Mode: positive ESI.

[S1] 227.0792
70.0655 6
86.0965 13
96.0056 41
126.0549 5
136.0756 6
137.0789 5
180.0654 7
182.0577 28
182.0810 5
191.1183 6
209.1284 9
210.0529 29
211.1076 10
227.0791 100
Likely formula C11H12N2O2 ([M+Na]+, ion C11H12N2NaO2+). Confidence 0.90. tR 1.0 min.
Chance of each structure for C11H12N2O2 [M+Na]+: 0.38 Tryptophan, NC(Cc1c[nH]c2ccccc12)C(=O)O; 0.62 other
Assigned peaks: 70.0655 C4H8N+; 96.0056 C2H3NNaO2+; 126.0549 C6H8NO2+; 136.0756 C8H10NO+ (loss of C3H2NNaO); 180.0654 C10H9N2Na+•; 182.0577 C10H9NNaO+ (loss of CH3NO); 182.0810 C10H11N2Na+•; 210.0529 C11H9NNaO2+ (loss of NH3); 227.0791 precursor

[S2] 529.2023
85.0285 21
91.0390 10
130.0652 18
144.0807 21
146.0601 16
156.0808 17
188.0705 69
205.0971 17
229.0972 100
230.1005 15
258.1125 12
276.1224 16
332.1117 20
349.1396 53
Likely formula C23H32N2O12 ([M+H]+, ion C23H33N2O12+). Confidence 0.97. tR 1.0 min.
Assigned peaks: 85.0285 C4H5O2+; 91.0390 C3H7O3+; 130.0652 C9H8N+; 144.0807 C10H10N+; 146.0601 C9H8NO+; 156.0808 C11H10N+; 188.0705 C11H10NO2+; 205.0971 C11H13N2O2+; 229.0972 C13H13N2O2+; 258.1125 C15H16NO3+; 276.1224 C15H18NO4+; 332.1117 C17H18NO6+; 349.1396 C17H21N2O6+

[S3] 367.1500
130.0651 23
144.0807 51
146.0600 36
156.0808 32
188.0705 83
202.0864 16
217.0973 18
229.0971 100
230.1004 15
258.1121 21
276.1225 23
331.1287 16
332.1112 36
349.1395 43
Level 3: C17H22N2O7 | [M+H]+ | 1-beta-D-Glucopyranosyl-L-tryptophan or isomer | NC(Cc1cn(C2OC(CO)C(O)C(O)C2O)c2ccccc12)C(=O)O. Belongs to Nucleosides, nucleotides, and analogues / Nucleoside and nucleotide analogues. tR 1.1 min.
Assigned peaks: 130.0651 C9H8N+; 144.0807 C10H10N+; 146.0600 C9H8NO+; 156.0808 C11H10N+; 188.0705 C11H10NO2+; 202.0864 C12H12NO2+; 229.0971 C13H13N2O2+; 258.1121 C15H16NO3+; 276.1225 C15H18NO4+ (loss of C2H5NO3); 332.1112 C17H18NO6+ (loss of H2O + NH3)

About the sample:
Organism or sample type: Mus musculus
Mass spectrometer: Q Exactive
Preparation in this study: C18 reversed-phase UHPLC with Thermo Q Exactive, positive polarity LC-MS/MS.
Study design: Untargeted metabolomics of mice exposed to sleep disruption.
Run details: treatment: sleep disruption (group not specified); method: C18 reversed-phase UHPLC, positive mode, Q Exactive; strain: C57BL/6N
Data set: ONR MouseStudy
MassIVE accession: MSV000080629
